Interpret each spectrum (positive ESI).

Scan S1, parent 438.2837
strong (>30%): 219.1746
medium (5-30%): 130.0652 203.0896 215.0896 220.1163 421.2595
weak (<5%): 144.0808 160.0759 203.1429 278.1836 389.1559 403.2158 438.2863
No annotation. RT 530 s.

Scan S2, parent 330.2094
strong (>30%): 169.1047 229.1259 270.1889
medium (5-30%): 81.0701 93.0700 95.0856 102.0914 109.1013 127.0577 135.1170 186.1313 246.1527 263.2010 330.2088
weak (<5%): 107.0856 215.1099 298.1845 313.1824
Ion C17H32NO3S+, likely [M+H]+ of C17H31NO3S; structure open. RT 635 s.
Peaks: 81.0701 = C6H9+; 93.0700 = C7H9+; 95.0856 = C7H11+; 102.0914 = C5H12NO+; 107.0856 = C8H11+; 109.1013 = C8H13+; 127.0577 = C7H11S+; 135.1170 = C10H15+; 169.1047 = C10H17S+; 186.1313 = C10H20NS+; 215.1099 = C11H19O2S+; 229.1259 = C12H21O2S+; 246.1527 = C12H24NO2S+ (C5H8O lost); 263.2010 = C17H27O2+ (H5NOS lost); 270.1889 = C15H28NOS+ (C2H4O2 lost); 298.1845 = C16H28NO2S+ (CH4O lost); 313.1824 = C17H29O3S+ (NH3 lost); 330.2088 = C17H32NO3S+ (precursor)

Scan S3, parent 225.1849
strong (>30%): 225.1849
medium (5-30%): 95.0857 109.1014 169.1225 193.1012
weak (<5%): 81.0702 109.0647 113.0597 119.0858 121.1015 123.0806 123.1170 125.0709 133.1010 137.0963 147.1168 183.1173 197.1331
The ion is C14H25O2+. RT 624 s.
Peaks: 81.0702 = C6H9+; 95.0857 = C7H11+; 109.0647 = C7H9O+; 109.1014 = C8H13+; 113.0597 = C6H9O2+; 119.0858 = C9H11+; 121.1015 = C9H13+; 123.0806 = C8H11O+; 123.1170 = C9H15+; 137.0963 = C9H13O+ (C5H12O lost); 147.1168 = C11H15+ (C3H10O2 lost); 169.1225 = C10H17O2+ (C4H8 lost); 225.1849 = C14H25O2+ (precursor)

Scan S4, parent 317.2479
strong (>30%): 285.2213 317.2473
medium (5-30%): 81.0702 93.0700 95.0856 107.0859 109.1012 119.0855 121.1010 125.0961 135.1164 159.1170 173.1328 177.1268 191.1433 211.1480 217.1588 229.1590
The ion is C21H33O2+. RT 692 s.
Peaks: 81.0702 = C6H9+; 93.0700 = C7H9+; 95.0856 = C7H11+; 107.0859 = C8H11+; 109.1012 = C8H13+; 119.0855 = C9H11+; 121.1010 = C9H13+; 125.0961 = C8H13O+; 135.1164 = C10H15+; 159.1170 = C12H15+; 173.1328 = C13H17+; 177.1268 = C12H17O+; 191.1433 = C13H19O+; 217.1588 = C15H21O+; 229.1590 = C16H21O+ (C5H12O lost); 285.2213 = C20H29O+ (CH4O lost); 317.2473 = C21H33O2+ (precursor)

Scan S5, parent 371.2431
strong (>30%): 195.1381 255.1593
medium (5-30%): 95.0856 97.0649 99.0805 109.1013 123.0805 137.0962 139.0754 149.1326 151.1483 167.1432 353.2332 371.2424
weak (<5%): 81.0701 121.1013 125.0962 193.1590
Ion C20H35O6+, likely [M+H]+ of C20H34O6; structure open. RT 552 s.
Peaks: 81.0701 = C6H9+; 95.0856 = C7H11+; 97.0649 = C6H9O+; 99.0805 = C6H11O+; 109.1013 = C8H13+; 123.0805 = C8H11O+; 137.0962 = C9H13O+; 139.0754 = C8H11O2+; 149.1326 = C11H17+; 151.1483 = C11H19+; 167.1432 = C11H19O+; 195.1381 = C12H19O2+; 255.1593 = C14H23O4+; 353.2332 = C20H33O5+ (H2O lost); 371.2424 = C20H35O6+ (precursor)

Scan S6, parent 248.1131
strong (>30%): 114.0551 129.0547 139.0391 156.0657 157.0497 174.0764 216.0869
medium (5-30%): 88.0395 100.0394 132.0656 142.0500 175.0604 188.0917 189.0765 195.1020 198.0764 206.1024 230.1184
The ion is C10H18NO6+. RT 115 s.
Peaks: 88.0395 = C3H6NO2+; 100.0394 = C4H6NO2+; 114.0551 = C5H8NO2+; 129.0547 = C6H9O3+; 132.0656 = C5H10NO3+; 139.0391 = C7H7O3+; 142.0500 = C6H8NO3+; 156.0657 = C7H10NO3+ (C3H8O3 lost); 157.0497 = C7H9O4+ (C3H9NO2 lost); 174.0764 = C7H12NO4+ (C3H6O2 lost); 175.0604 = C7H11O5+ (C3H7NO lost); 188.0917 = C8H14NO4+ (C2H4O2 lost); 189.0765 = C8H13O5+ (C2H5NO lost); 198.0764 = C9H12NO4+ (CH6O2 lost); 206.1024 = C8H16NO5+ (C2H2O lost); 216.0869 = C9H14NO5+ (CH4O lost)

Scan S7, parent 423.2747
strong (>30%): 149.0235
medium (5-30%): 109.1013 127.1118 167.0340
Tentative composition C24H39O6+. RT 632 s.
Peaks: 109.1013 = C8H13+; 127.1118 = C8H15O+; 149.0235 = C8H5O3+; 167.0340 = C8H7O4+

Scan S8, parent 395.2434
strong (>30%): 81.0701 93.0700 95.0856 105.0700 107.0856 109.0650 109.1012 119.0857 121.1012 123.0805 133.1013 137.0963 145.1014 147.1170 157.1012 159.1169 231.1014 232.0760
The ion is C22H35O6+. RT 617 s.
Peaks: 81.0701 = C6H9+; 93.0700 = C7H9+; 95.0856 = C7H11+; 105.0700 = C8H9+; 107.0856 = C8H11+; 109.0650 = C7H9O+; 109.1012 = C8H13+; 119.0857 = C9H11+; 121.1012 = C9H13+; 123.0805 = C8H11O+; 133.1013 = C10H13+; 137.0963 = C9H13O+; 145.1014 = C11H13+; 147.1170 = C11H15+; 157.1012 = C12H13+; 159.1169 = C12H15+

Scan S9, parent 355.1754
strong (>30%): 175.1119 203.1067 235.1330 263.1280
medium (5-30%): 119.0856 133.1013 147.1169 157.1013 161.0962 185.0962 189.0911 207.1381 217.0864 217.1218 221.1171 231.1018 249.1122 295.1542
Ion C18H27O7+, likely [M+H]+ of C18H26O7; structure open. RT 583 s.
Peaks: 119.0856 = C9H11+; 133.1013 = C10H13+; 147.1169 = C11H15+; 157.1013 = C12H13+; 161.0962 = C11H13O+; 175.1119 = C12H15O+; 185.0962 = C13H13O+; 189.0911 = C12H13O2+; 203.1067 = C13H15O2+; 207.1381 = C13H19O2+; 217.1218 = C14H17O2+; 221.1171 = C13H17O3+; 235.1330 = C14H19O3+; 249.1122 = C14H17O4+; 263.1280 = C15H19O4+ (C3H8O3 lost); 295.1542 = C16H23O5+ (C2H4O2 lost)

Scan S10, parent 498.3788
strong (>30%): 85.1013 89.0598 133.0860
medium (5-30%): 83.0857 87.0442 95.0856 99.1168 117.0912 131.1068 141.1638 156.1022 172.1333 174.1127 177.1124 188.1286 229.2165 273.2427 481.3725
The ion is C28H52NO6+. RT 650 s.
Peaks: 83.0857 = C6H11+; 85.1013 = C6H13+; 87.0442 = C4H7O2+; 95.0856 = C7H11+; 99.1168 = C7H15+; 117.0912 = C6H13O2+; 131.1068 = C7H15O2+; 141.1638 = C10H21+; 156.1022 = C8H14NO2+; 172.1333 = C9H18NO2+; 174.1127 = C8H16NO3+; 188.1286 = C9H18NO3+; 229.2165 = C14H29O2+; 273.2427 = C16H33O3+

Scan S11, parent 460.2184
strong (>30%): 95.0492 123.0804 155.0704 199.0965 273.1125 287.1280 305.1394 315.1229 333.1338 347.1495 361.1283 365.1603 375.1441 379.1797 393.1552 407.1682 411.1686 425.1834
Ion C21H34NO10+, likely [M+NH4]+ of C21H30O10; structure open. RT 402 s.
Peaks: 95.0492 = C6H7O+; 123.0804 = C8H11O+; 155.0704 = C8H11O3+; 199.0965 = C10H15O4+; 315.1229 = C18H19O5+; 333.1338 = C18H21O6+; 347.1495 = C19H23O6+; 361.1283 = C19H21O7+ (C2H13NO3 lost); 365.1603 = C19H25O7+ (C2H9NO3 lost); 375.1441 = C20H23O7+ (CH11NO3 lost); 393.1552 = C20H25O8+ (CH9NO2 lost)

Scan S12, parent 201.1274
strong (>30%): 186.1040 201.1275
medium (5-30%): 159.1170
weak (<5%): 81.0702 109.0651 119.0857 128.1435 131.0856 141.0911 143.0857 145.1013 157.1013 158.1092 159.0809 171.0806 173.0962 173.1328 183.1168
The ion is C14H17O+. RT 567 s.
Peaks: 119.0857 = C9H11+ (C5H6O lost); 131.0856 = C10H11+ (C4H6O lost); 143.0857 = C11H11+ (C3H6O lost); 145.1013 = C11H13+ (C3H4O lost); 159.1170 = C12H15+ (C2H2O lost); 173.0962 = C12H13O+ (C2H4 lost); 183.1168 = C14H15+ (H2O lost); 186.1040 = C13H14O+•; 201.1275 = C14H17O+ (precursor)

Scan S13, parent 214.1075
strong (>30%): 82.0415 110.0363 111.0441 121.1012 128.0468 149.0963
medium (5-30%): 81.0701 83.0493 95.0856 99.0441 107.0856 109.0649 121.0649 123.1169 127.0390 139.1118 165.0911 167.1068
The ion is C10H16NO4+. RT 389 s.
Peaks: 81.0701 = C6H9+; 83.0493 = C5H7O+; 95.0856 = C7H11+; 99.0441 = C5H7O2+; 107.0856 = C8H11+; 109.0649 = C7H9O+; 110.0363 = C6H6O2+•; 111.0441 = C6H7O2+; 121.0649 = C8H9O+ (C2H7NO3 lost); 121.1012 = C9H13+ (CH3NO4 lost); 123.1169 = C9H15+ (CHNO4 lost); 127.0390 = C6H7O3+ (C4H9NO lost); 139.1118 = C9H15O+ (CHNO3 lost)

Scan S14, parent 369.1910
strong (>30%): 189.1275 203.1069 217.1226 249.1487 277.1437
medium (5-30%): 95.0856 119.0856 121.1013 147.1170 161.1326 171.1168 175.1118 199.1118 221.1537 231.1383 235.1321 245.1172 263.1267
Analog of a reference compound (CC1C(=O)OC2C1CCC1(C)C(=O)C(=O)C(O)C(C)C21); mass difference +88.0524, +C4H8O2. (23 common, 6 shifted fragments) Formula C19H28O7, [M+H]+. The formula is firmer than the structure. RT 604 s.
Peaks: 119.0856 = C9H11+; 121.1013 = C9H13+; 147.1170 = C11H15+; 161.1326 = C12H17+; 171.1168 = C13H15+; 175.1118 = C12H15O+; 189.1275 = C13H17O+; 199.1118 = C14H15O+; 217.1226 = C14H17O2+; 221.1537 = C14H21O2+; 231.1383 = C15H19O2+; 249.1487 = C15H21O3+; 277.1437 = C16H21O4+ (C3H8O3 lost)

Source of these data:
Source given for the study: environmental samples
MS platform: Q Exactive
Study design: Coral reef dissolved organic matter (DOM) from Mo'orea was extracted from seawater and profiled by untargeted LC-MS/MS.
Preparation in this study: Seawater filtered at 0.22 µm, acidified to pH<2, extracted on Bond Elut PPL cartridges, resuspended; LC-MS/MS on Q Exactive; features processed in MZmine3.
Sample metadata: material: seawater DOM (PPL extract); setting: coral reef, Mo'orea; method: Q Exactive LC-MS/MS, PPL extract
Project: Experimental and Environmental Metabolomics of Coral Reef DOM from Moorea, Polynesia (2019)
